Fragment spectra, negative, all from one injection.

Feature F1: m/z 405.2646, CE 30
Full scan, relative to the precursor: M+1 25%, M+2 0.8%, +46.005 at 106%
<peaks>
405.264 | 1000 [C24H37O5- precursor]
361.275 | 54 [C23H37O3-]
387.254 | 34 [C24H35O4-]
315.233 | 21 [C21H31O2-]
71.014 | 16 [C3H3O2-]
333.243 | 12 [C21H33O3-]
67.915 | 11
345.244 | 11 [C22H33O3-]
195.139 | 9 [C12H19O2-]
331.228 | 9 [C21H31O3-]
67.919 | 7
369.244 | 6
343.264 | 5 [C23H35O2-]
</peaks>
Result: The ion is C24H37O5-. (p = 1.00). Observed at 12.0 min.

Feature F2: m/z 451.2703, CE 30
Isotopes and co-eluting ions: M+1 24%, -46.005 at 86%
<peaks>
405.264 | 1000 [C24H37O5-]
96.960 | 251
406.267 | 91
73.029 | 40 [C3H5O2-]
59.014 | 38
451.270 | 34 [C25H39O7- precursor]
407.314 | 30
387.254 | 27
425.812 | 26
297.282 | 25
167.169 | 24
104.984 | 23
56.018 | 22
50.939 | 22
</peaks>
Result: The ion is C25H39O7-. Likely class: Steroids and steroid derivatives. (p = 0.98). Observed at 12.0 min.

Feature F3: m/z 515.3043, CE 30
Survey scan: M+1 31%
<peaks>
515.305 | 1000 [C27H47O7S- precursor]
96.960 | 33 [HO4S-]
61.988 | 9
128.827 | 8
</peaks>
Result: The ion is C27H47O7S-. Likely class: Steroids and steroid derivatives. (p = 0.96). Observed at 12.4 min.

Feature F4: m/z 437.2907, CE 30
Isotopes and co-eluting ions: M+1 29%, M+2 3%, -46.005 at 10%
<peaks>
391.285 | 1000 [C24H39O4-]
392.288 | 93
409.296 | 53 [C24H41O5-]
437.290 | 28 [C25H41O6- precursor]
</peaks>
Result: The ion is C25H41O6-. Likely class: Steroids and steroid derivatives. (p = 1.00). Observed at 12.4 min.

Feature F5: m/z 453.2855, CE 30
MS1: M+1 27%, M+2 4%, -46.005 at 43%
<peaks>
407.280 | 1000 [C24H39O5-]
96.960 | 135
408.283 | 98
</peaks>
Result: The ion is C25H41O7-. Likely class: Steroids and steroid derivatives. (p = 0.99). Observed at 12.5 min.

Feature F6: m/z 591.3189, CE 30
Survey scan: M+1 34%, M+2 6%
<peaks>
591.318 | 1000 [C33H43N4O6- precursor]
257.166 | 664 [C16H21N2O-]
124.076 | 436 [C7H10NO-]
120.082 | 341 [C8H10N-]
289.155 | 252 [C16H21N2O3-]
466.232 | 147
253.171 | 110 [C17H21N2-]
422.244 | 104 [C25H32N3O3-]
245.166 | 91 [C15H21N2O-]
134.097 | 82 [C9H12N-]
97.017 | 71 [C4H3NO2-•]
164.071 | 70 [C9H10NO2-]
258.169 | 61
243.149 | 59 [C15H19N2O-]
166.087 | 53 [C9H12NO2-]
94.066 | 45 [C6H8N-]
255.184 | 40
467.237 | 40
290.156 | 36
255.152 | 36
123.069 | 33
110.061 | 33 [C6H8NO-]
533.517 | 33
533.606 | 31
</peaks>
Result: The ion is C33H43N4O6-. Likely class: Tetrapyrroles and derivatives. (p = 0.99). Observed at 12.6 min.

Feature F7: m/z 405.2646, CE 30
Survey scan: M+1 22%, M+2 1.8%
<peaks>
405.264 | 1000 [C24H37O5- precursor]
135.045 | 277 [C8H7O2-]
122.037 | 93 [C7H6O2-•]
269.211 | 53 [C16H29O3-]
387.254 | 38 [C24H35O4-]
146.939 | 23
369.246 | 16
180.971 | 13
190.929 | 12
167.920 | 10
</peaks>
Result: The ion is C24H37O5-. (p = 1.00). Observed at 12.6 min.

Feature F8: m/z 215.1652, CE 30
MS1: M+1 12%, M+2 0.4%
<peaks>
59.014 | 1000 [C2H3O2-]
215.165 | 327 [C12H23O3- precursor]
186.897 | 30
</peaks>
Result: The ion is C12H23O3-. (p = 1.00). Observed at 12.8 min.

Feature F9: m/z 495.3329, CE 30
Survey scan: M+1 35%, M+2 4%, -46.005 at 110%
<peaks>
449.327 | 1000 [C27H45O5-]
96.960 | 124
450.329 | 115
358.720 | 41
87.107 | 32
</peaks>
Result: The ion is C28H47O7-. Likely class: Steroids and steroid derivatives. (p = 0.97). Observed at 13.2 min.

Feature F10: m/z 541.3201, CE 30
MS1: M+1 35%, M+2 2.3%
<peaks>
541.319 | 1000 [C29H49O7S- precursor]
79.957 | 488
163.077 | 62 [C10H11O2-]
243.032 | 60 [C10H11O5S-]
80.965 | 36 [HO3S-]
96.960 | 18
377.236 | 14
447.359 | 13
248.151 | 13
50.936 | 12
98.104 | 12
66.070 | 10
</peaks>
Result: Likely formula C29H50O7S ([M-H]-, ion C29H49O7S-). Likely class: Prenol lipids. (p = 0.93). Observed at 13.2 min.

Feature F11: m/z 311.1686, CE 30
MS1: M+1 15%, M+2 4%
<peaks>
311.169 | 1000 [C17H27O3S- precursor]
183.012 | 58 [C8H7O3S-]
74.025 | 43
184.020 | 37 [C8H8O3S-•]
216.010 | 17
84.990 | 6
79.958 | 5
170.003 | 5
</peaks>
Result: Likely formula C17H28O3S ([M-H]-, ion C17H27O3S-). Likely class: Benzene and substituted derivatives. (p = 0.91). Observed at 14.3 min.
Possible structures for C17H28O3S [M-H]- (probability): 4-undecylbenzenesulfonic acid, CCCCCCCCCCCc1ccc(S(=O)(=O)O)cc1: 11%; 4-undecan-3-ylbenzenesulfonic acid, CCCCCCCCC(CC)c1ccc(S(=O)(=O)O)cc1: 8%; 4-undecan-4-ylbenzenesulfonic acid, CCCCCCCC(CCC)c1ccc(S(=O)(=O)O)cc1 (in silico): 3%; something else: 78%

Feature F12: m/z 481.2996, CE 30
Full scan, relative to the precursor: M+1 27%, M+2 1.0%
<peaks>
481.299 | 1000 [C27H45O5S- precursor]
96.960 | 607 [HO4S-]
67.945 | 122
166.973 | 22
459.813 | 21
130.992 | 20
196.853 | 20
154.917 | 18
</peaks>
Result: Likely formula C27H46O5S ([M-H]-, ion C27H45O5S-). Likely class: Steroids and steroid derivatives. (p = 0.96). Observed at 15.0 min.
Possible structures for C27H46O5S [M-H]- (probability): larsucosterol, CC(CCCC(C)(C)O)C1CCC2C3CC=C4CC(OS(=O)(=O)O)CCC4(C)C3CCC12C: 44%; hydroxycholesterol 3-sulfate, CC(C)C(O)CCC(C)C1CCC2C3CC=C4CC(OS(=O)(=O)O)CCC4(C)C3CCC12C: 8%; hydroxycholesterol 24-sulfate, CC(C)C(CCC(C)C1CCC2C3CC=C4CC(O)CCC4(C)C3CCC12C)OS(=O)(=O)O: 6%; 26-hydroxycholesterol 3-sulfate, CC(CO)CCCC(C)C1CCC2C3CC=C4CC(OS(=O)(=O)O)CCC4(C)C3CCC12C: 4%; CC(C)CCC(O)C(C)C1CCC2C3CC=C4CC(OS(=O)(=O)O)CCC4(C)C3CCC12C: 3%; something else: 35%

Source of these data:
Acquired on: Thermo Scientific Q Exactive Plus
